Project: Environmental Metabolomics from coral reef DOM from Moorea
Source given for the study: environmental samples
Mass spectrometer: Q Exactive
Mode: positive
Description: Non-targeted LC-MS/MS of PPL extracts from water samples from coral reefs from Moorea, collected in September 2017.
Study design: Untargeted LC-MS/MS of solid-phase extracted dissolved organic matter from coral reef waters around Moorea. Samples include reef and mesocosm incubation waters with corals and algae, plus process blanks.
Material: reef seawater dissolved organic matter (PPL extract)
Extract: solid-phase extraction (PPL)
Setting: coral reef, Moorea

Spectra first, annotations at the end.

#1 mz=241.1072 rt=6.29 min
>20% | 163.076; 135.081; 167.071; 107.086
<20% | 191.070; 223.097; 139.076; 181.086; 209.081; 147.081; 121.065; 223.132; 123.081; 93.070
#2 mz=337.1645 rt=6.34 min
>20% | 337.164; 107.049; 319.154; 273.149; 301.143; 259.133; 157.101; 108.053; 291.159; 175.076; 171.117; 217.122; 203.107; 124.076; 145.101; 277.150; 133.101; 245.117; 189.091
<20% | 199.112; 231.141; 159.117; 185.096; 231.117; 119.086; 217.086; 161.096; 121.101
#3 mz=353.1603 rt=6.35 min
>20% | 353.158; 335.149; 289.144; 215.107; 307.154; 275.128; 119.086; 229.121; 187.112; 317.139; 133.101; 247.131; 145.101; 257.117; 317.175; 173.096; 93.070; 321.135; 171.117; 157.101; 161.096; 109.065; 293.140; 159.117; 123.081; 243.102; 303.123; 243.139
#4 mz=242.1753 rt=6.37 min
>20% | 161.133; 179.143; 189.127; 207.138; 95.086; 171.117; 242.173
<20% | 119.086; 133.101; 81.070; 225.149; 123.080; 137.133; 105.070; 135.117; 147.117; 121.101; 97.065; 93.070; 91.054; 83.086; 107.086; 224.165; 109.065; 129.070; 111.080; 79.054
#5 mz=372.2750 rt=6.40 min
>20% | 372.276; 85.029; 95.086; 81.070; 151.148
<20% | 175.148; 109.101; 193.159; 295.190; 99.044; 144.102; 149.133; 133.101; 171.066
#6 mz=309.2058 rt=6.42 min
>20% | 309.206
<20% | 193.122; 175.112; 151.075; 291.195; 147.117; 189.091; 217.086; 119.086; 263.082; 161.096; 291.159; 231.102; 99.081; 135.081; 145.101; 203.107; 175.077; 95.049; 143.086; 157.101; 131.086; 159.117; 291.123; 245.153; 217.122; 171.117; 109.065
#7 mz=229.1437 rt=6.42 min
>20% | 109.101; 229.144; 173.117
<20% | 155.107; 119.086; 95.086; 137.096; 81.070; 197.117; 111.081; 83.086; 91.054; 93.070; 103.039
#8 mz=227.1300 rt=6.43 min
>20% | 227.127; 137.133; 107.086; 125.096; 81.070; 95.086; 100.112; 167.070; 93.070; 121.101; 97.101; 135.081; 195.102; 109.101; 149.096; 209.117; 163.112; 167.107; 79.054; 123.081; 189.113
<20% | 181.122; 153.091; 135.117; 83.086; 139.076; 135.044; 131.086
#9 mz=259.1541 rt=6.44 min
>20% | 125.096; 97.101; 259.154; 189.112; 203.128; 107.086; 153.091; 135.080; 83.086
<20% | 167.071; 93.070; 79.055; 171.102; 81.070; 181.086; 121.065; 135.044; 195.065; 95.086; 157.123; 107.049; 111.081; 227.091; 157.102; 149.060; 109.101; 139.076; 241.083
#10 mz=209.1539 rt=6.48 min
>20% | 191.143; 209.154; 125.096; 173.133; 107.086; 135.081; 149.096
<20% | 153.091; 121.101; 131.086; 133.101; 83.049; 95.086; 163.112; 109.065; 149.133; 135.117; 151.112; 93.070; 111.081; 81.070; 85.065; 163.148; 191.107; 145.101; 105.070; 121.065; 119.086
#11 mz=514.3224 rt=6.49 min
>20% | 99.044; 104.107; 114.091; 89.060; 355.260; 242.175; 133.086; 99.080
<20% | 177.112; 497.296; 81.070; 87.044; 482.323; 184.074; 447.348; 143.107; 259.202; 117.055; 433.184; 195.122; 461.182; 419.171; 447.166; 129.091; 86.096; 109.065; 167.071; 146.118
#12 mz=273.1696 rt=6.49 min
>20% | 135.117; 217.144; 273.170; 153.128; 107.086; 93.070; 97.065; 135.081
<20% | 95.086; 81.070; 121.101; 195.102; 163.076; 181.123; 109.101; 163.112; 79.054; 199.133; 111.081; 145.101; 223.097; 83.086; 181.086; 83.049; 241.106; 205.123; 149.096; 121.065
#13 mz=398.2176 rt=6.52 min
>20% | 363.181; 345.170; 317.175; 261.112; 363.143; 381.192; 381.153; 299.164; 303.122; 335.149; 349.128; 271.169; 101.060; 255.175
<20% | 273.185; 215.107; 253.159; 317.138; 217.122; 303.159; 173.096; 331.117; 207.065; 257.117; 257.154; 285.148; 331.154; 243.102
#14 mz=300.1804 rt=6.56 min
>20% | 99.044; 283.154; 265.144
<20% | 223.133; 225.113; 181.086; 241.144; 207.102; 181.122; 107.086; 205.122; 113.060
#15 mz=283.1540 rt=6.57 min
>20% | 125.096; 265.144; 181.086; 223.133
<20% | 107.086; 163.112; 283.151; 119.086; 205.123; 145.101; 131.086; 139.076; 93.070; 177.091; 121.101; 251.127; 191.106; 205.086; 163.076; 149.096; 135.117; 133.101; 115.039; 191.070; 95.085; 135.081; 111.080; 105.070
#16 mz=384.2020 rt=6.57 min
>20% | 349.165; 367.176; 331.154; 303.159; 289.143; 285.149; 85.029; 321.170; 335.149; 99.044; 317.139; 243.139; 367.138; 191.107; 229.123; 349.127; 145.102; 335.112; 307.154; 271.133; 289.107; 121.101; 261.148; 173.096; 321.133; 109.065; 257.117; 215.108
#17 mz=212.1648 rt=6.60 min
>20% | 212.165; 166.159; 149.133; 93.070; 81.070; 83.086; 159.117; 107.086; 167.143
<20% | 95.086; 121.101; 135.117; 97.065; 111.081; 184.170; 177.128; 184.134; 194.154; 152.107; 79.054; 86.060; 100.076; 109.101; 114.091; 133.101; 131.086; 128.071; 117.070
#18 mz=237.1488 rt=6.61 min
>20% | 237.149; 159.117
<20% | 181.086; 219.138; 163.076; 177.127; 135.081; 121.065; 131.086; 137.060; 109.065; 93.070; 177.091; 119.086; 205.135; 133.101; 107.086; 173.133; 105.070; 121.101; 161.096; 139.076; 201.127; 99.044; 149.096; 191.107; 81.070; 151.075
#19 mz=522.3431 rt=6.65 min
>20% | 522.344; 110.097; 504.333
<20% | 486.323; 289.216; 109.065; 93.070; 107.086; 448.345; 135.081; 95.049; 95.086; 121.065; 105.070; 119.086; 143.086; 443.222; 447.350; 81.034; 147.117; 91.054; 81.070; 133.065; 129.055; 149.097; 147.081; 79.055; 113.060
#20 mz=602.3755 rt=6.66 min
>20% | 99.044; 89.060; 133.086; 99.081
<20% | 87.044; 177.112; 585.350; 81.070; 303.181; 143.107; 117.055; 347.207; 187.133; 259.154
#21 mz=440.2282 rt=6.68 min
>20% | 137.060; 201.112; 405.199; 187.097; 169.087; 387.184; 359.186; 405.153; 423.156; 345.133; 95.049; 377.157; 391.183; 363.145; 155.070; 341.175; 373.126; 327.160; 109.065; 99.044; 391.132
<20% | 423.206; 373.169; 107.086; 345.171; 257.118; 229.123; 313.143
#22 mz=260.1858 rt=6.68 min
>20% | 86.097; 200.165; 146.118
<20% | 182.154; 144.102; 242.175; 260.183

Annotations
1 (241.1072): Ion C12H17O5+, likely [M+H]+ of C12H16O5; structure open.
Assigned peaks: m/z 93.070 C7H9+ | m/z 107.086 C8H11+ | m/z 121.065 C8H9O+ | m/z 123.081 C8H11O+ | m/z 135.081 C9H11O+ | m/z 139.076 C8H11O2+ | m/z 147.081 C10H11O+ | m/z 163.076 C10H11O2+ | m/z 167.071 C9H11O3+ | m/z 181.086 C10H13O3+ | m/z 191.070 C11H11O3+ | m/z 209.081 C11H13O4+ | m/z 223.097 C12H15O4+
2 (337.1645): Ion C18H25O6+, likely [M+H]+ of C18H24O6; structure open. Confidence 0.86.
Assigned peaks: m/z 107.049 C7H7O+ | m/z 119.086 C9H11+ | m/z 121.101 C9H13+ | m/z 133.101 C10H13+ | m/z 145.101 C11H13+ | m/z 157.101 C12H13+ | m/z 159.117 C12H15+ | m/z 161.096 C11H13O+ | m/z 171.117 C13H15+ | m/z 175.076 C11H11O2+ | m/z 185.096 C13H13O+ | m/z 189.091 C12H13O2+ | m/z 199.112 C14H15O+ | m/z 203.107 C13H15O2+ | m/z 217.086 C13H13O3+ | m/z 217.122 C14H17O2+ | m/z 245.117 C15H17O3+ | m/z 259.133 C16H19O3+ | m/z 273.149 C17H21O3+ | m/z 291.159 C17H23O4+ | m/z 301.143 C18H21O4+ | m/z 319.154 C18H23O5+ | m/z 337.164 C18H25O6+ precursor
3 (353.1603): Ion C18H25O7+, likely [M+H]+ of C18H24O7; structure open.
Assigned peaks: m/z 93.070 C7H9+ | m/z 109.065 C7H9O+ | m/z 119.086 C9H11+ | m/z 123.081 C8H11O+ | m/z 133.101 C10H13+ | m/z 145.101 C11H13+ | m/z 157.101 C12H13+ | m/z 159.117 C12H15+ | m/z 161.096 C11H13O+ | m/z 171.117 C13H15+ | m/z 173.096 C12H13O+ | m/z 187.112 C13H15O+ | m/z 215.107 C14H15O2+ | m/z 243.102 C15H15O3+ | m/z 243.139 C16H19O2+ | m/z 257.117 C16H17O3+ | m/z 275.128 C16H19O4+ | m/z 289.144 C17H21O4+ | m/z 303.123 C17H19O5+ | m/z 307.154 C17H23O5+ | m/z 317.139 C18H21O5+ | m/z 335.149 C18H23O6+ | m/z 353.158 C18H25O7+ precursor
4 (242.1753): The ion is C13H24NO3+. Confidence 0.99.
Assigned peaks: m/z 79.054 C6H7+ | m/z 81.070 C6H9+ | m/z 83.086 C6H11+ | m/z 91.054 C7H7+ | m/z 93.070 C7H9+ | m/z 95.086 C7H11+ | m/z 97.065 C6H9O+ | m/z 105.070 C8H9+ | m/z 107.086 C8H11+ | m/z 109.065 C7H9O+ | m/z 111.080 C7H11O+ | m/z 119.086 C9H11+ | m/z 121.101 C9H13+ | m/z 123.080 C8H11O+ | m/z 129.070 C10H9+ | m/z 133.101 C10H13+ | m/z 135.117 C10H15+ | m/z 137.133 C10H17+ | m/z 147.117 C11H15+ | m/z 161.133 C12H17+ | m/z 171.117 C13H15+ | m/z 179.143 C12H19O+ | m/z 189.127 C13H17O+ | m/z 207.138 C13H19O2+ | m/z 224.165 C13H22NO2+ | m/z 225.149 C13H21O3+ | m/z 242.173 C13H24NO3+ precursor
5 (372.2750): CAR 13:1;O, C20H37NO5, [M+H]+; acylcarnitine by its class-specific fragments.
Assigned peaks: m/z 81.070 C6H9+ | m/z 85.029 C4H5O2+ | m/z 95.086 C7H11+ | m/z 99.044 C5H7O2+ | m/z 109.101 C8H13+ | m/z 133.101 C10H13+ | m/z 144.102 C7H14NO2+ | m/z 149.133 C11H17+ | m/z 151.148 C11H19+ | m/z 171.066 C8H11O4+ | m/z 175.148 C13H19+ | m/z 193.159 C13H21O+ | m/z 295.190 C17H27O4+ | m/z 372.276 C20H38NO5+ precursor
6 (309.2058): The ion is C18H29O4+.
Assigned peaks: m/z 95.049 C6H7O+ | m/z 99.081 C6H11O+ | m/z 109.065 C7H9O+ | m/z 119.086 C9H11+ | m/z 131.086 C10H11+ | m/z 135.081 C9H11O+ | m/z 143.086 C11H11+ | m/z 145.101 C11H13+ | m/z 147.117 C11H15+ | m/z 151.075 C9H11O2+ | m/z 157.101 C12H13+ | m/z 159.117 C12H15+ | m/z 161.096 C11H13O+ | m/z 175.112 C12H15O+ | m/z 193.122 C12H17O2+ | m/z 245.153 C16H21O2+ | m/z 291.195 C18H27O3+ | m/z 309.206 C18H29O4+ precursor
7 (229.1437): Ion C12H21O4+, likely [M+H]+ of C12H20O4; structure open. Confidence 0.90.
Assigned peaks: m/z 81.070 C6H9+ | m/z 83.086 C6H11+ | m/z 91.054 C7H7+ | m/z 93.070 C7H9+ | m/z 95.086 C7H11+ | m/z 103.039 C4H7O3+ | m/z 109.101 C8H13+ | m/z 111.081 C7H11O+ | m/z 119.086 C9H11+ | m/z 137.096 C9H13O+ | m/z 155.107 C9H15O2+ | m/z 173.117 C9H17O3+ | m/z 197.117 C11H17O3+ | m/z 229.144 C12H21O4+ precursor
8 (227.1300): The ion is C12H19O4+.
Assigned peaks: m/z 79.054 C6H7+ | m/z 81.070 C6H9+ | m/z 83.086 C6H11+ | m/z 93.070 C7H9+ | m/z 95.086 C7H11+ | m/z 97.101 C7H13+ | m/z 107.086 C8H11+ | m/z 109.101 C8H13+ | m/z 121.101 C9H13+ | m/z 123.081 C8H11O+ | m/z 125.096 C8H13O+ | m/z 131.086 C10H11+ | m/z 135.081 C9H11O+ | m/z 135.117 C10H15+ | m/z 137.133 C10H17+ | m/z 139.076 C8H11O2+ | m/z 149.096 C10H13O+ | m/z 153.091 C9H13O2+ | m/z 163.112 C11H15O+ | m/z 167.070 C9H11O3+ | m/z 167.107 C10H15O2+ | m/z 181.122 C11H17O2+ | m/z 189.113 C9H17O4+ | m/z 195.102 C11H15O3+ | m/z 209.117 C12H17O3+ | m/z 227.127 C12H19O4+ precursor
9 (259.1541): The ion is C13H23O5+. Confidence 1.00.
Assigned peaks: m/z 79.055 C6H7+ | m/z 81.070 C6H9+ | m/z 83.086 C6H11+ | m/z 93.070 C7H9+ | m/z 95.086 C7H11+ | m/z 97.101 C7H13+ | m/z 107.049 C7H7O+ | m/z 107.086 C8H11+ | m/z 109.101 C8H13+ | m/z 111.081 C7H11O+ | m/z 121.065 C8H9O+ | m/z 125.096 C8H13O+ | m/z 135.044 C8H7O2+ | m/z 135.080 C9H11O+ | m/z 139.076 C8H11O2+ | m/z 153.091 C9H13O2+ | m/z 157.102 C12H13+ | m/z 157.123 C9H17O2+ | m/z 171.102 C9H15O3+ | m/z 181.086 C10H13O3+ | m/z 189.112 C9H17O4+ | m/z 203.128 C10H19O4+ | m/z 259.154 C13H23O5+ precursor
Possible structures for C13H22O5 [M+H]+ (probability): O=C(O)CCCCCCCC(=O)OCC=CCO (in silico) (0.06) | 10-(oxiran-2-ylmethoxy)-10-oxodecanoic acid, O=C(O)CCCCCCCCC(=O)OCC1CO1 (0.06) | none of these (0.88)
10 (209.1539): The ion is C13H21O2+. Confidence 1.00.
Assigned peaks: m/z 81.070 C6H9+ | m/z 83.049 C5H7O+ | m/z 85.065 C5H9O+ | m/z 93.070 C7H9+ | m/z 95.086 C7H11+ | m/z 105.070 C8H9+ | m/z 107.086 C8H11+ | m/z 109.065 C7H9O+ | m/z 111.081 C7H11O+ | m/z 119.086 C9H11+ | m/z 121.065 C8H9O+ | m/z 121.101 C9H13+ | m/z 125.096 C8H13O+ | m/z 131.086 C10H11+ | m/z 133.101 C10H13+ | m/z 135.081 C9H11O+ | m/z 135.117 C10H15+ | m/z 145.101 C11H13+ | m/z 149.096 C10H13O+ | m/z 149.133 C11H17+ | m/z 151.112 C10H15O+ | m/z 153.091 C9H13O2+ | m/z 163.112 C11H15O+ | m/z 163.148 C12H19+ | m/z 173.133 C13H17+ | m/z 191.143 C13H19O+ | m/z 209.154 C13H21O2+ precursor
11 (514.3224): The ion is C23H48NO11+. Confidence 0.98.
Assigned peaks: m/z 81.070 C6H9+ | m/z 87.044 C4H7O2+ | m/z 89.060 C4H9O2+ | m/z 99.044 C5H7O2+ | m/z 99.080 C6H11O+ | m/z 109.065 C7H9O+ | m/z 117.055 C5H9O3+ | m/z 129.091 C7H13O2+ | m/z 133.086 C6H13O3+ | m/z 143.107 C8H15O2+ | m/z 167.071 C9H11O3+ | m/z 177.112 C8H17O4+ | m/z 195.122 C8H19O5+ | m/z 242.175 C13H24NO3+ | m/z 497.296 C23H45O11+
12 (273.1696): Ion C14H25O5+, likely [M+H]+ of C14H24O5; structure open.
Assigned peaks: m/z 79.054 C6H7+ | m/z 81.070 C6H9+ | m/z 83.049 C5H7O+ | m/z 83.086 C6H11+ | m/z 93.070 C7H9+ | m/z 95.086 C7H11+ | m/z 97.065 C6H9O+ | m/z 107.086 C8H11+ | m/z 109.101 C8H13+ | m/z 111.081 C7H11O+ | m/z 121.065 C8H9O+ | m/z 121.101 C9H13+ | m/z 135.081 C9H11O+ | m/z 135.117 C10H15+ | m/z 145.101 C11H13+ | m/z 149.096 C10H13O+ | m/z 153.128 C10H17O+ | m/z 163.112 C11H15O+ | m/z 181.123 C11H17O2+ | m/z 195.102 C11H15O3+ | m/z 199.133 C11H19O3+ | m/z 205.123 C13H17O2+ | m/z 217.144 C11H21O4+ | m/z 273.170 C14H25O5+ precursor
13 (398.2176): Ion C20H32NO7+, likely [M+NH4]+ of C20H28O7; structure open.
Assigned peaks: m/z 101.060 C5H9O2+ | m/z 173.096 C12H13O+ | m/z 207.065 C11H11O4+ | m/z 215.107 C14H15O2+ | m/z 217.122 C14H17O2+ | m/z 253.159 C18H21O+ | m/z 255.175 C18H23O+ | m/z 257.154 C17H21O2+ | m/z 271.169 C18H23O2+ | m/z 273.185 C18H25O2+ | m/z 285.148 C18H21O3+ | m/z 299.164 C19H23O3+ | m/z 303.122 C17H19O5+ | m/z 303.159 C18H23O4+ | m/z 317.138 C18H21O5+ | m/z 317.175 C19H25O4+ | m/z 331.154 C19H23O5+ | m/z 335.149 C18H23O6+ | m/z 345.170 C20H25O5+ | m/z 363.181 C20H27O6+ | m/z 381.192 C20H29O7+
14 (300.1804): Ion C15H26NO5+, likely [M+NH4]+ of C15H22O5; structure open. Confidence 0.94.
Assigned peaks: m/z 99.044 C5H7O2+ | m/z 107.086 C8H11+ | m/z 113.060 C6H9O2+ | m/z 181.086 C10H13O3+ | m/z 181.122 C11H17O2+ | m/z 205.122 C13H17O2+ | m/z 207.102 C12H15O3+ | m/z 223.133 C13H19O3+ | m/z 225.113 C12H17O4+ | m/z 241.144 C13H21O4+ | m/z 265.144 C15H21O4+ | m/z 283.154 C15H23O5+
15 (283.1540): The ion is C15H23O5+.
Assigned peaks: m/z 93.070 C7H9+ | m/z 95.085 C7H11+ | m/z 105.070 C8H9+ | m/z 107.086 C8H11+ | m/z 111.080 C7H11O+ | m/z 115.039 C5H7O3+ | m/z 119.086 C9H11+ | m/z 121.101 C9H13+ | m/z 125.096 C8H13O+ | m/z 131.086 C10H11+ | m/z 133.101 C10H13+ | m/z 135.081 C9H11O+ | m/z 135.117 C10H15+ | m/z 139.076 C8H11O2+ | m/z 145.101 C11H13+ | m/z 149.096 C10H13O+ | m/z 163.076 C10H11O2+ | m/z 163.112 C11H15O+ | m/z 177.091 C11H13O2+ | m/z 181.086 C10H13O3+ | m/z 191.106 C12H15O2+ | m/z 205.086 C12H13O3+ | m/z 205.123 C13H17O2+ | m/z 223.133 C13H19O3+ | m/z 251.127 C14H19O4+ | m/z 265.144 C15H21O4+ | m/z 283.151 C15H23O5+ precursor
16 (384.2020): The ion is C19H30NO7+.
Assigned peaks: m/z 85.029 C4H5O2+ | m/z 99.044 C5H7O2+ | m/z 109.065 C7H9O+ | m/z 121.101 C9H13+ | m/z 145.102 C11H13+ | m/z 173.096 C12H13O+ | m/z 191.107 C12H15O2+ | m/z 243.139 C16H19O2+ | m/z 257.117 C16H17O3+ | m/z 271.133 C17H19O3+ | m/z 285.149 C18H21O3+ | m/z 289.107 C16H17O5+ | m/z 289.143 C17H21O4+ | m/z 303.159 C18H23O4+ | m/z 307.154 C17H23O5+ | m/z 317.139 C18H21O5+ | m/z 321.133 C17H21O6+ | m/z 321.170 C18H25O5+ | m/z 331.154 C19H23O5+ | m/z 335.149 C18H23O6+ | m/z 349.165 C19H25O6+ | m/z 367.176 C19H27O7+
17 (212.1648): The ion is C12H22NO2+.
Assigned peaks: m/z 79.054 C6H7+ | m/z 81.070 C6H9+ | m/z 83.086 C6H11+ | m/z 86.060 C4H8NO+ | m/z 93.070 C7H9+ | m/z 95.086 C7H11+ | m/z 97.065 C6H9O+ | m/z 100.076 C5H10NO+ | m/z 107.086 C8H11+ | m/z 109.101 C8H13+ | m/z 111.081 C7H11O+ | m/z 114.091 C6H12NO+ | m/z 117.070 C9H9+ | m/z 121.101 C9H13+ | m/z 128.071 C6H10NO2+ | m/z 131.086 C10H11+ | m/z 133.101 C10H13+ | m/z 135.117 C10H15+ | m/z 149.133 C11H17+ | m/z 152.107 C9H14NO+ | m/z 159.117 C12H15+ | m/z 166.159 C11H20N+ | m/z 167.143 C11H19O+ | m/z 177.128 C12H17O+ | m/z 184.134 C10H18NO2+ | m/z 184.170 C11H22NO+ | m/z 194.154 C12H20NO+ | m/z 212.165 C12H22NO2+ precursor
18 (237.1488): Ion C14H21O3+, likely [M+H]+ of C14H20O3; structure open.
Assigned peaks: m/z 81.070 C6H9+ | m/z 93.070 C7H9+ | m/z 99.044 C5H7O2+ | m/z 105.070 C8H9+ | m/z 107.086 C8H11+ | m/z 109.065 C7H9O+ | m/z 119.086 C9H11+ | m/z 121.065 C8H9O+ | m/z 121.101 C9H13+ | m/z 131.086 C10H11+ | m/z 133.101 C10H13+ | m/z 135.081 C9H11O+ | m/z 137.060 C8H9O2+ | m/z 139.076 C8H11O2+ | m/z 149.096 C10H13O+ | m/z 151.075 C9H11O2+ | m/z 159.117 C12H15+ | m/z 161.096 C11H13O+ | m/z 163.076 C10H11O2+ | m/z 173.133 C13H17+ | m/z 177.091 C11H13O2+ | m/z 177.127 C12H17O+ | m/z 181.086 C10H13O3+ | m/z 191.107 C12H15O2+ | m/z 201.127 C14H17O+ | m/z 219.138 C14H19O2+ | m/z 237.149 C14H21O3+ precursor
19 (522.3431): The ion is C29H48NO7+. Confidence 1.00.
Assigned peaks: m/z 79.055 C6H7+ | m/z 81.034 C5H5O+ | m/z 81.070 C6H9+ | m/z 91.054 C7H7+ | m/z 93.070 C7H9+ | m/z 95.049 C6H7O+ | m/z 95.086 C7H11+ | m/z 105.070 C8H9+ | m/z 107.086 C8H11+ | m/z 109.065 C7H9O+ | m/z 110.097 C7H12N+ | m/z 113.060 C6H9O2+ | m/z 119.086 C9H11+ | m/z 121.065 C8H9O+ | m/z 129.055 C6H9O3+ | m/z 133.065 C9H9O+ | m/z 135.081 C9H11O+ | m/z 143.086 C11H11+ | m/z 147.081 C10H11O+ | m/z 147.117 C11H15+ | m/z 149.097 C10H13O+ | m/z 289.216 C19H29O2+ | m/z 486.323 C29H44NO5+ | m/z 504.333 C29H46NO6+ | m/z 522.344 C29H48NO7+ precursor
20 (602.3755): Ion C27H56NO13+, likely [M+NH4]+ of C27H52O13; structure open.
Assigned peaks: m/z 81.070 C6H9+ | m/z 87.044 C4H7O2+ | m/z 89.060 C4H9O2+ | m/z 99.044 C5H7O2+ | m/z 99.081 C6H11O+ | m/z 117.055 C5H9O3+ | m/z 133.086 C6H13O3+ | m/z 143.107 C8H15O2+ | m/z 177.112 C8H17O4+ | m/z 187.133 C10H19O3+ | m/z 259.154 C13H23O5+ | m/z 303.181 C15H27O6+ | m/z 585.350 C27H53O13+
21 (440.2282): Ion C22H34NO8+, likely [M+NH4]+ of C22H30O8; structure open.
Assigned peaks: m/z 95.049 C6H7O+ | m/z 99.044 C5H7O2+ | m/z 107.086 C8H11+ | m/z 109.065 C7H9O+ | m/z 137.060 C8H9O2+ | m/z 155.070 C8H11O3+ | m/z 169.087 C9H13O3+ | m/z 187.097 C9H15O4+ | m/z 201.112 C10H17O4+ | m/z 229.123 C15H17O2+ | m/z 313.143 C19H21O4+ | m/z 327.160 C20H23O4+ | m/z 341.175 C21H25O4+ | m/z 345.133 C19H21O6+ | m/z 359.186 C21H27O5+ | m/z 363.145 C19H23O7+
22 (260.1858): The ion is C13H26NO4+. Likely class: Carboxylic acids and derivatives.
Assigned peaks: m/z 86.097 C5H12N+ | m/z 144.102 C7H14NO2+ | m/z 146.118 C7H16NO2+ | m/z 182.154 C11H20NO+ | m/z 200.165 C11H22NO2+ | m/z 242.175 C13H24NO3+ | m/z 260.183 C13H26NO4+ precursor
